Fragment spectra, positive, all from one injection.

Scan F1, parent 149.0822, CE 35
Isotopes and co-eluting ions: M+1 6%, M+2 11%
# ++++ [50-100%]
67.029 [C3H3N2+]	149.082 [precursor]
# +++ [20-50%]
108.056 [C5H6N3+]	108.068 [C6H8N2+•]	122.071 [C6H8N3+]
# ++ [5-20%]
54.034 [C3H4N+]	68.049 [C4H6N+]	81.045 [C4H5N2+]	95.060 [C5H7N2+]	107.060 [C6H7N2+]	109.064	140.082
# + [0-5%]
65.039	66.034	79.029	80.049 [C5H6N+]	82.053	91.054	93.070	95.049	105.045	106.040 [C5H4N3+]	107.086	109.076	121.028	121.065	121.101	132.056 [C7H6N3+]
Interpretation: Ion formula C7H9N4+; adduct and structure open. RT 1.8 min.

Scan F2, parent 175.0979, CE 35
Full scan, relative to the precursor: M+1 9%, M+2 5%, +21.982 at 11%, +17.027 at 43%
# ++++ [50-100%]
134.071 [C7H8N3+]	175.098 [precursor]
# +++ [20-50%]
135.079 [C7H9N3+•]	148.087 [C8H10N3+]
# ++ [5-20%]
66.034 [C4H4N+]	80.049 [C5H6N+]	81.045 [C4H5N2+]	83.060 [C4H7N2+]	93.045 [C5H5N2+]	95.060 [C5H7N2+]	107.060 [C6H7N2+]	108.068	120.056 [C6H6N3+]	121.076 [C7H9N2+]	130.065	132.044	158.060
# + [0-5%]
54.034 [C3H4N+]	67.029 [C3H3N2+]	87.044	105.070	119.060 [C7H7N2+]	122.072 [C6H8N3+]	131.060 [C8H7N2+]	133.076 [C8H9N2+]	133.102	157.076	158.072 [C9H8N3+]
Interpretation: Ion formula C9H11N4+; adduct and structure open. RT 1.4 min.

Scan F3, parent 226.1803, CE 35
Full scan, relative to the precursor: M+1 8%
# ++++ [50-100%]
180.175 [C12H22N+]	226.181 [precursor]
# +++ [20-50%]
55.054 [C4H7+]	67.054 [C5H7+]	69.070 [C5H9+]	81.070 [C6H9+]	83.086 [C6H11+]	91.054	93.070 [C7H9+]	95.085 [C7H11+]	97.101 [C7H13+]	107.086 [C8H11+]	163.148 [C12H19+]	208.170
# ++ [5-20%]
55.018 [C3H3O+]	57.070 [C4H9+]	79.054 [C6H7+]	97.065 [C6H9O+]	110.097 [C7H12N+]	111.081 [C7H11O+]	121.101 [C9H13+]	124.112 [C8H14N+]	135.081	153.092	173.133	180.102	181.159 [C12H21O+]	198.185
Interpretation: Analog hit: FA 13:1;O2 | [M+H-H2O]+ | delta -0.9840 | +HN -O. (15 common, 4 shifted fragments) That gives C13H24NO2+. The formula is firmer than the structure. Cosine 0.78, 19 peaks. RT 1.5 min.

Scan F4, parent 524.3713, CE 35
# ++++ [50-100%]
184.074 [C5H15NO4P+]	524.372 [precursor]
# +++ [20-50%]
104.107 [C5H14NO+]
# ++ [5-20%]
86.096 [C5H12N+]	125.000 [C2H6O4P+]	506.361 [C26H53NO6P+]
# + [0-5%]
258.110	341.306
Interpretation: LPC 18:0, C26H54NO7P, [M+H]+; lysophosphatidylcholine by its class-specific fragments. RT 1.2 min.

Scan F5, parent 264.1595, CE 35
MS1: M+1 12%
# ++++ [50-100%]
149.096 [C10H13O+]	264.160 [precursor]
# +++ [20-50%]
88.076 [C4H10NO+]	128.107 [C7H14NO+]
# ++ [5-20%]
121.065 [C8H9O+]	177.091 [C11H13O2+]
# + [0-5%]
70.065	77.098	88.889	109.065 [C7H9O+]	110.149	114.091	134.071	154.005	159.080
Interpretation: Ion formula C15H22NO3+; adduct and structure open. Likely class: Organooxygen compounds. RT 1.4 min.

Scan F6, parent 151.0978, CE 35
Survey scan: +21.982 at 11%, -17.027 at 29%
# ++++ [50-100%]
110.071 [C5H8N3+]	111.079	151.098 [precursor]
# ++ [5-20%]
68.049 [C4H6N+]	69.045 [C3H5N2+]	83.060 [C4H7N2+]	96.056 [C4H6N3+]	109.076 [C6H9N2+]	124.076	124.087 [C6H10N3+]	134.071 [C7H8N3+]
# + [0-5%]
56.049	66.034	67.029	70.053	79.054	80.049	81.045	82.065	93.045 [C5H5N2+]	95.060 [C5H7N2+]	95.086	107.060	108.056	109.065	109.101	122.072	124.112
Interpretation: Ion formula C7H11N4+; adduct and structure open. RT 1.3 min.

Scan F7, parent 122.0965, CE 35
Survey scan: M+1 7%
# ++++ [50-100%]
122.096 [precursor]
# ++ [5-20%]
79.054 [C6H7+]
# + [0-5%]
53.039 [C4H5+]	54.034 [C3H4N+]	81.045	81.070 [C6H9+]	82.053	95.049	95.060	105.045	106.065 [C7H8N+]	107.073 [C7H9N+•]
Interpretation: Ion formula C8H12N+; adduct and structure open. Likely class: Pyridines and derivatives. RT 1.3 min.

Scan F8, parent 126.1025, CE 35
# ++++ [50-100%]
85.076 [C4H9N2+]	126.103 [precursor]
# +++ [20-50%]
59.060 [C2H7N2+]	68.049 [C4H6N+]	109.076 [C6H9N2+]
# ++ [5-20%]
56.049 [C3H6N+]	58.065 [C3H8N+]	69.045 [C3H5N2+]	81.045 [C4H5N2+]	82.065 [C5H8N+]	83.060 [C4H7N2+]	84.044	84.056 [C3H6N3+]	84.064	84.081 [C5H10N+]	85.040	86.084	96.081	109.040	111.079
# + [0-5%]
54.034 [C3H4N+]	69.057	70.065 [C4H8N+]	80.049 [C5H6N+]	84.068	98.060	98.071 [C4H8N3+]	108.044
Interpretation: Ion formula C6H12N3+; adduct and structure open. RT 1.5 min.

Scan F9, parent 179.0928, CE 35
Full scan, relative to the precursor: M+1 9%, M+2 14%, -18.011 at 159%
# ++++ [50-100%]
137.082 [C6H9N4+]
# +++ [20-50%]
95.060 [C5H7N2+]	179.093 [precursor]
# ++ [5-20%]
54.034 [C3H4N+]	56.013 [C2H2NO+]	68.049 [C4H6N+]	69.045 [C3H5N2+]	81.045 [C4H5N2+]	96.056 [C4H6N3+]	97.040 [C4H5N2O+]	97.076 [C5H9N2+]	110.071 [C5H8N3+]	115.964	120.056 [C6H6N3+]	120.081	124.087 [C6H10N3+]	137.107	138.066 [C6H8N3O+]	141.066	161.082 [C8H9N4+]
# + [0-5%]
56.050 [C3H6N+]	67.029	83.060 [C4H7N2+]	101.948	109.076 [C6H9N2+]	121.076	122.071 [C6H8N3+]	136.087
Interpretation: Ion formula C8H11N4O+; adduct and structure open. RT 1.4 min.

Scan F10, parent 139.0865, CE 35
# ++++ [50-100%]
66.034 [C4H4N+]	107.060 [C6H7N2+]	139.087 [precursor]
# +++ [20-50%]
81.045 [C4H5N2+]	83.060 [C4H7N2+]	98.071	122.071	123.092	124.100
# ++ [5-20%]
54.034 [C3H4N+]	56.049 [C3H6N+]	57.045 [C2H5N2+]	57.070 [C4H9+]	80.049 [C5H6N+]	82.052	95.060 [C5H7N2+]	96.056	96.068	97.064 [C6H9O+]	97.076 [C5H9N2+]	98.060 [C5H8NO+]	109.076 [C6H9N2+]	111.055 [C5H7N2O+]	124.063	125.071 [C6H9N2O+]
# + [0-5%]
98.047	121.040	121.076 [C7H9N2+]
Interpretation: Likely formula C7H10N2O ([M+H]+, ion C7H11N2O+). RT 1.3 min.
Structure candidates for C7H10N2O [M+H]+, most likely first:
2-Methoxy-3,5-dimethylpyrazine, COc1ncc(C)nc1C 6%
3-Methoxy-2,5-dimethylpyrazine, COc1nc(C)cnc1C 5%
none of these 89%

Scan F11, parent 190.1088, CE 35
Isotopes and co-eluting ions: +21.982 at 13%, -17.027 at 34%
# ++++ [50-100%]
149.082 [C7H9N4+]	190.109 [precursor]
# +++ [20-50%]
67.029 [C3H3N2+]	80.049 [C5H6N+]	81.045 [C4H5N2+]	107.060 [C6H7N2+]	110.071 [C5H8N3+]	122.071 [C6H8N3+]	150.090 [C7H10N4+•]	163.098 [C8H11N4+]
# ++ [5-20%]
68.050 [C4H6N+]	79.009	93.007	95.060 [C5H7N2+]	108.056 [C5H6N3+]	109.076 [C6H9N2+]	111.079	120.056 [C6H6N3+]	121.076 [C7H9N2+]	123.067 [C5H7N4+]	123.079	124.087 [C6H10N3+]	135.067 [C6H7N4+]	136.087 [C7H10N3+]	147.067 [C7H7N4+]	148.087 [C8H10N3+]	149.024	173.082 [C9H9N4+]
Interpretation: Ion formula C9H12N5+; adduct and structure open. RT 1.4 min.

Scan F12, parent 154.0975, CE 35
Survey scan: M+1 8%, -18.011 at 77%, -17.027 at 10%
# ++++ [50-100%]
81.045 [C4H5N2+]	95.060 [C5H7N2+]	113.071 [C5H9N2O+]	122.071 [C6H8N3+]	154.098 [precursor]
# +++ [20-50%]
54.034 [C3H4N+]	82.053	112.087 [C5H10N3+]
# ++ [5-20%]
55.054 [C4H7+]	56.049 [C3H6N+]	58.065 [C3H8N+]	59.073	68.049 [C4H6N+]	72.044 [C3H6NO+]	74.060 [C3H8NO+]	83.060 [C4H7N2+]	86.060 [C4H8NO+]	96.044 [C5H6NO+]	97.065 [C6H9O+]	98.071 [C4H8N3+]	113.107	126.078	136.087 [C7H10N3+]	140.082 [C6H10N3O+]
# + [0-5%]
71.060 [C3H7N2+]	85.076 [C4H9N2+]	96.081 [C6H10N+]	109.076 [C6H9N2+]
Interpretation: Ion formula C7H12N3O+; adduct and structure open. RT 1.2 min.

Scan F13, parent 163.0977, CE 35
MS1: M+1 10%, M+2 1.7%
# ++++ [50-100%]
54.034 [C3H4N+]	81.045 [C4H5N2+]	122.071 [C6H8N3+]	163.098 [precursor]
# +++ [20-50%]
82.052	123.079 [C6H9N3+•]
# ++ [5-20%]
95.060 [C5H7N2+]	121.076 [C7H9N2+]	136.087 [C7H10N3+]	140.082	146.071 [C8H8N3+]
# + [0-5%]
56.049	67.029	68.049 [C4H6N+]	80.049	83.060	93.045	94.065	96.068	97.076 [C5H9N2+]	105.045 [C6H5N2+]	107.060	108.056	109.076	110.071	119.060	120.056 [C6H6N3+]	120.081
Interpretation: Ion formula C8H11N4+; adduct and structure open. RT 1.6 min.

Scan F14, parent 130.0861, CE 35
# ++++ [50-100%]
57.070 [C4H9+]	74.096 [C4H12N+]	89.060 [C4H9O2+]
# +++ [20-50%]
98.060 [C5H8NO+]
# ++ [5-20%]
56.049 [C3H6N+]	57.033 [C3H5O+]	58.029 [C2H4NO+]	68.049 [C4H6N+]	73.065 [C4H9O+]	74.060 [C3H8NO+]	130.086 [precursor]
# + [0-5%]
72.081	84.044	84.081	112.076 [C6H10NO+]
Interpretation: Ion formula C6H12NO2+; adduct and structure open. RT 1.3 min.

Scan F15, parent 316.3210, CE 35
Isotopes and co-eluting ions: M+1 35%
# ++++ [50-100%]
316.321 [precursor]
# ++ [5-20%]
88.076 [C4H10NO+]	106.086 [C4H12NO2+]
# + [0-5%]
70.065 [C4H8N+]	71.085 [C5H11+]	85.101 [C6H13+]	102.091 [C5H12NO+]	123.117	150.091	252.098	298.311 [C19H40NO+]
Interpretation: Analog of 2,2'-(Tetradecylimino)diethanol (CCCCCCCCCCCCCCN(CCO)CCO); mass difference +14.0157, +CH2. (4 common, 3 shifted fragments) So [M+H]+ of C19H41NO2. Reads as one more CH2 (methylated form or homolog). The formula is firmer than the structure. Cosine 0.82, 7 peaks. RT 1.1 min.

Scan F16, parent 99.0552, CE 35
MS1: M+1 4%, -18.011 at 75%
# ++++ [50-100%]
99.055 [precursor]
# +++ [20-50%]
58.029 [C2H4NO+]
# ++ [5-20%]
54.034 [C3H4N+]	55.037	56.049 [C3H6N+]	57.045 [C2H5N2+]	71.060 [C3H7N2+]	81.045 [C4H5N2+]	82.048	82.065
# + [0-5%]
55.054	58.050	58.065	67.042	68.050	69.045	70.065	72.044 [C3H6NO+]	81.070	82.042
Interpretation: Ion formula C4H7N2O+; adduct and structure open. RT 1.3 min.

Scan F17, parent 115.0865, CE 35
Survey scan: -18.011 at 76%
# ++++ [50-100%]
87.092 [C4H11N2+]	115.087 [precursor]
# ++ [5-20%]
55.054 [C4H7+]	56.049 [C3H6N+]	70.065 [C4H8N+]	71.060 [C3H7N2+]	73.076 [C3H9N2+]	74.060 [C3H8NO+]	74.096	80.049 [C5H6N+]	97.076 [C5H9N2+]	98.060 [C5H8NO+]
# + [0-5%]
53.039	54.034	57.034	58.065 [C3H8N+]	59.037	67.029	70.029 [C3H4NO+]	72.044 [C3H6NO+]	73.039	81.045	82.052	83.051	85.076	86.060	87.055	97.065
Interpretation: Likely formula C5H10N2O ([M+H]+, ion C5H11N2O+). RT 1.1 min.

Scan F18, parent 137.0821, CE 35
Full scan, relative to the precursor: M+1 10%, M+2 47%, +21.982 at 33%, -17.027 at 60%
# ++++ [50-100%]
137.082 [precursor]
# +++ [20-50%]
96.056 [C4H6N3+]	97.063	110.071 [C5H8N3+]
# ++ [5-20%]
54.034 [C3H4N+]	55.029 [C2H3N2+]	55.042	67.054	68.049 [C4H6N+]	69.045 [C3H5N2+]	81.045 [C4H5N2+]	81.070	92.058	94.065	95.060 [C5H7N2+]	95.085	96.044	109.076	120.039
# + [0-5%]
70.065 [C4H8N+]	79.029 [C4H3N2+]	79.054	91.054	96.081	110.035	110.060	119.035	122.072
Interpretation: Ion formula C6H9N4+; adduct and structure open. RT 1.3 min.

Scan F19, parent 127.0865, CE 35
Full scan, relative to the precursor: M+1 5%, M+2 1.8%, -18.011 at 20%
# ++++ [50-100%]
127.087 [precursor]
# +++ [20-50%]
54.034 [C3H4N+]	56.049 [C3H6N+]
# ++ [5-20%]
58.065 [C3H8N+]	59.049 [C3H7O+]	68.049 [C4H6N+]	72.044 [C3H6NO+]	85.076 [C4H9N2+]	86.060 [C4H8NO+]	95.060 [C5H7N2+]	97.076 [C5H9N2+]	98.060 [C5H8NO+]	104.071	109.076 [C6H9N2+]	110.060 [C6H8NO+]
# + [0-5%]
67.054 [C5H7+]	70.065 [C4H8N+]	71.060 [C3H7N2+]	82.065 [C5H8N+]	83.060 [C4H7N2+]	84.044 [C4H6NO+]	85.051	99.055 [C4H7N2O+]	99.092 [C5H11N2+]	100.076 [C5H10NO+]	110.071	112.063	113.034
Interpretation: Ion formula C6H11N2O+; adduct and structure open. RT 1.3 min.

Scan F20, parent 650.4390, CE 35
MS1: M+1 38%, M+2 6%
# ++++ [50-100%]
184.074 [C5H15NO4P+]
# +++ [20-50%]
650.440 [precursor]
# ++ [5-20%]
86.096 [C5H12N+]	125.000 [C2H6O4P+]
Interpretation: Lipid PC 25:1;O (C33H65NO9P, [M]+); chains and positions are not fixed. RT 1.1 min.

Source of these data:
Organism or sample type: Homo sapiens
Acquired on: Thermo Orbitrap Fusion Lumos Tribrid
Method: HILIC positive mode
Material: pre-infusion CD19 CAR-T cells
Clinical group: leukemia
Sample: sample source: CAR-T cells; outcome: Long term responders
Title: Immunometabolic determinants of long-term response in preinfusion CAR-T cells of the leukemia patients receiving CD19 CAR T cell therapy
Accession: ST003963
